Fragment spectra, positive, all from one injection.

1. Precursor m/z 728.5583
93.070, int 22 / 95.085, int 81 C7H11+ / 97.101, int 32 / 109.101, int 61 C8H13+ / 121.101, int 43 C9H13+ / 123.117, int 37 / 133.101, int 25 / 135.117, int 41 C10H15+ / 147.117, int 25 / 161.133, int 22 / 175.148, int 22 / 263.237, int 21 / 266.284, int 85 C18H36N+ / 291.268, int 23 / 292.300, int 30 / 294.316, int 92 C20H40N+ / 337.274, int 1000 C21H37O3+ / 339.290, int 358 C21H39O3+ / 364.262, int 163 C18H39NO4P+ / 365.305, int 930 C23H41O3+ / 390.278, int 56 C20H41NO4P+ / 392.293, int 166 C20H43NO4P+
Ion C41H79NO7P+, likely [M+H]+ of C41H78NO7P; structure open. Estimated probability 1.00. Observed at 22.5 min.

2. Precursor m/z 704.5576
95.085, int 51 C7H11+ / 97.101, int 125 C7H13+ / 99.117, int 24 / 109.101, int 52 C8H13+ / 111.117, int 90 C8H15+ / 121.101, int 42 C9H13+ / 123.117, int 26 / 135.117, int 38 / 149.133, int 21 / 247.243, int 31 / 265.253, int 49 C18H33O+ / 266.284, int 21 / 267.288, int 31 / 282.279, int 40 / 308.296, int 144 C20H38NO+ / 311.259, int 26 / 312.262, int 56 / 339.290, int 189 C21H39O3+ / 340.293, int 297 / 341.296, int 223 / 365.265, int 42 / 563.540, int 1000 C37H71O3+
Ion C39H79NO7P+, likely [M+H]+ of C39H78NO7P; structure open. Estimated probability 0.98. Observed at 22.3 min.

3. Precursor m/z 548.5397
252.269, int 118 C17H34N+ / 264.269, int 1000 C18H34N+ / 282.280, int 184 C18H36NO+ / 284.295, int 20
Head-group and chain ions give ceramide: Cer 18:1;O2/18:0, C36H71NO3, [M+H-H2O]+. Double-bond positions are not determined. Observed at 22.8 min.

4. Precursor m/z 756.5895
95.085, int 43 C7H11+ / 97.101, int 27 / 109.101, int 32 / 121.101, int 30 / 135.117, int 29 / 292.301, int 74 C20H38N+ / 293.284, int 35 / 339.290, int 118 C21H39O3+ / 364.262, int 33 / 365.305, int 25 / 367.321, int 1000 C23H43O3+ / 390.278, int 162 C20H41NO4P+ / 393.337, int 208 C25H45O3+ / 418.309, int 23
Ion formula C43H83NO7P+; adduct and structure open. Likely class: Glycerophospholipids. Estimated probability 0.98. Observed at 23.4 min.

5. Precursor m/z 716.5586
95.085, int 38 / 97.101, int 28 / 109.101, int 27 / 121.101, int 37 / 135.117, int 44 C10H15+ / 265.253, int 27 / 266.285, int 24 / 280.301, int 89 C19H38N+ / 325.274, int 219 C20H37O3+ / 339.290, int 1000 C21H39O3+ / 353.306, int 291 C22H41O3+ / 364.262, int 49 C18H39NO4P+ / 367.321, int 49 C23H43O3+ / 378.278, int 167 C19H41NO4P+ / 392.293, int 32
Ion C40H79NO7P+, likely [M+H]+ of C40H78NO7P; structure open. Estimated probability 1.00. Observed at 22.7 min.

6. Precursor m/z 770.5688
93.070, int 27 / 95.085, int 49 C7H11+ / 97.101, int 21 / 107.086, int 25 / 109.101, int 34 / 121.101, int 36 / 123.117, int 25 / 135.117, int 26 / 184.074, int 314 C5H15NO4P+ / 205.195, int 62 C15H25+ / 267.268, int 31 / 271.243, int 46 C20H31+ / 332.295, int 43 C22H38NO+ / 341.305, int 613 C21H41O3+ / 363.290, int 25 / 395.316, int 37 / 629.551, int 1000 C41H73O4+
Ion formula C43H81NO8P+; adduct and structure open. Estimated probability 1.00. Observed at 22.5 min.

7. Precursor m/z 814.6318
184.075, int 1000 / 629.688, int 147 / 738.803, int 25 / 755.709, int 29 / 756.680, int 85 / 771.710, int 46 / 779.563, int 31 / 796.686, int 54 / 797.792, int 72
Lipid: PC 38:2 (C46H88NO8P, [M+H]+). Sum composition; the individual chains are not resolved. Observed at 22.9 min.

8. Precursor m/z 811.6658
184.073, int 804 C5H15NO4P+ / 185.064, int 73 / 627.643, int 50 C44H83O+ / 628.648, int 176 / 629.650, int 78 / 751.737, int 92 / 752.662, int 1000 / 753.646, int 467 / 754.599, int 25 / 793.834, int 63 / 794.807, int 123
[M+H]+ of SM 42:3;O2, C47H91N2O6P (rule-based lipid annotation). Observed at 22.6 min.

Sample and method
Species: Homo sapiens
Acquired on: LTQ Orbitrap Velos
This injection: genotype: ZIKV NS4B expression; material: cultured cells (lipid extract); strain: HEK293T cell line; method: positive ion mode lipidomics, LC-MS/MS
Project: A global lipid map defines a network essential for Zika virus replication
